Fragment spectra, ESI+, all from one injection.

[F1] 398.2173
abundant [>25%] at m/z 147.1161 [C11H15+] 143.0561.
less abundant [5-25%] at m/z 218.1535 [C14H20NO+] 165.1276 [C11H17O+] 121.0988 193.1225 [C12H17O2+] 119.0854 [C9H11+] 180.0229 148.1198 396.1959 122.0982 266.0464 146.0831 105.0692 [C8H9+] 236.1611 271.1670 283.1194 378.1826.
The ion is C20H32NO7+. Estimated probability 0.94. Observed at 4.0 min.

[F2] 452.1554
abundant [>25%] at m/z 206.0444 [C10H8NO4+] 178.0497 [C9H8NO3+].
less abundant [5-25%] at m/z 303.0494 [C15H11O7+] 207.0485 287.0555 [C15H11O6+].
low abundance [<5%] at m/z 304.0526 179.0545 188.0355 229.1061.
C21H26NO10+; most likely C21H25NO10 as [M+H]+. No structure assigned. Likely class: Organooxygen compounds. Estimated probability 0.92. Observed at 4.1 min.

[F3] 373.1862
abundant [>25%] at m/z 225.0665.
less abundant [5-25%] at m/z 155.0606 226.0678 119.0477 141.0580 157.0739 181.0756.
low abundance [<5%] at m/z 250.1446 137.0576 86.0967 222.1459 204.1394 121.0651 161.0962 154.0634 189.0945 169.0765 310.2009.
Unassigned. Observed at 4.3 min.

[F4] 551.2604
abundant [>25%] at m/z 287.1251 [C15H20NaO4+].
less abundant [5-25%] at m/z 282.0793 137.0582 [C6H10NaO2+] 288.1305 255.0641 [C13H12NaO4+] 310.0765 165.0550 [C9H9O3+].
low abundance [<5%] at m/z 289.1302 301.0721 [C16H13O6+].
The ion is C30H40NaO8+. Estimated probability 0.93. Observed at 4.5 min.

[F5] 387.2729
abundant [>25%] at m/z 205.1310 [C10H18N2NaO+].
less abundant [5-25%] at m/z 178.1199 [C9H17NNaO+] 206.1338.
low abundance [<5%] at m/z 196.1315 179.1229.
The ion is C20H36N4NaO2+. Estimated probability 0.98. Observed at 4.1 min.

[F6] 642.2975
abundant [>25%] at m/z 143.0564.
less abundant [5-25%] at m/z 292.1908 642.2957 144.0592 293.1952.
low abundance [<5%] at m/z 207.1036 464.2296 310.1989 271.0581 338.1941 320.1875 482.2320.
No annotation. Observed at 4.3 min.

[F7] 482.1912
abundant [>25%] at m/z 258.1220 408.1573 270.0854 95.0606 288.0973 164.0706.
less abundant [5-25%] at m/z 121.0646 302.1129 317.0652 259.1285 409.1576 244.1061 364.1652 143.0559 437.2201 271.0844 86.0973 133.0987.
No confident match or formula. Observed at 4.3 min.

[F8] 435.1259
abundant [>25%] at m/z 435.1263 [C19H24NaO10+ precursor] 391.1363 [C18H24NaO8+ (CO2 lost)] 275.1622 349.1250 [C16H22NaO7+ (C3H2O3 lost)].
less abundant [5-25%] at m/z 392.1350 227.0523 [C8H12NaO6+] 237.0297 185.0417 [C6H10NaO5+] 271.0415 [C9H12NaO8+] 276.1649 217.1603 120.0797 186.0661 235.1705.
low abundance [<5%] at m/z 133.0990 256.0945 350.1299.
C19H24NaO10+; most likely C19H24O10 as [M+Na]+. No structure assigned. Estimated probability 0.95. Observed at 4.5 min.
Chance of each structure for C19H24O10 [M+Na]+: C=CCc1ccc(OC2OC(COC(=O)CC(=O)O)C(O)C(O)C2O)c(OC)c1: 34%; other: 66%

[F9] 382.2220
abundant [>25%] at m/z 147.1170 [C11H15+].
less abundant [5-25%] at m/z 165.1267 [C11H17O+] 121.1014 [C9H13+] 193.1231 [C12H17O2+] 148.1192 175.1110 [C12H15O+] 119.0858 [C9H11+] 105.0710 [C8H9+].
low abundance [<5%] at m/z 91.0536 [C7H7+] 130.0864 [C6H12NO2+] 322.2007 79.0547 194.1271 304.1865 122.1043.
The ion is C20H32NO6+. Estimated probability 0.99. Observed at 4.4 min.

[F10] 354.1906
abundant [>25%] at m/z 177.0916 [C11H13O2+] 135.0436 [C8H7O2+] 205.0849 107.0493 [C7H7O+].
less abundant [5-25%] at m/z 187.0766 178.0961 149.0949 290.1702 136.0452 131.0850 [C10H11+] 220.1306 86.0969 [C5H12N+] 159.0787 266.1413 179.1044 221.1345 132.1025 [C6H14NO2+] 163.0757 [C10H11O2+].
The ion is C18H28NO6+. Estimated probability 0.98. Observed at 4.4 min.

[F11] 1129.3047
abundant [>25%] at m/z 271.0593 [C15H11O5+].
less abundant [5-25%] at m/z 565.1526 272.0628 667.1513 [C29H31O18+] 287.0563 [C15H11O6+] 566.1578.
low abundance [<5%] at m/z 303.0463 433.1156 668.1614.
The ion is C52H57O28+. Estimated probability 0.99. Observed at 4.1 min.
Chance of each structure for C26H28O14 [2M+H]+: Apiin, O=c1cc(-c2ccc(O)cc2)oc2cc(OC3OC(CO)C(O)C(O)C3OC3OCC(O)(CO)C3O)cc(O)c12: 17%; other: 83%

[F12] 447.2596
abundant [>25%] at m/z 316.1657 [C17H22N3O3+] 175.0867 [C10H11N2O+] 157.0759 [C10H9N2+].
less abundant [5-25%] at m/z 185.0715 [C11H9N2O+] 317.1656 [C21H21N2O+] 159.0912 [C10H11N2+] 86.0958 [C5H12N+] 130.0651 [C9H8N+] 288.1717 [C16H22N3O2+] 299.1365 [C12H19N4O5+] 243.1490 [C15H19N2O+] 287.0556 158.0578 132.0491 176.0877 334.1797 [C22H24NO2+] 158.0806 270.1630.
C23H35N4O5+; most likely C23H34N4O5 as [M+H]+. No structure assigned. Estimated probability 0.94. Observed at 4.2 min.

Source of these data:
Source given for the study: food metagenome
Acquired on: maXis
Preparation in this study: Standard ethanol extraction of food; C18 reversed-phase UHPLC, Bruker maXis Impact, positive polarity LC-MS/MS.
Food item: fava bean from veggie dish
Extract: ethanol
Material: food
Method: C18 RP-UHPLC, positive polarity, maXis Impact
Dataset: GFOP - Food - Plate9 complex
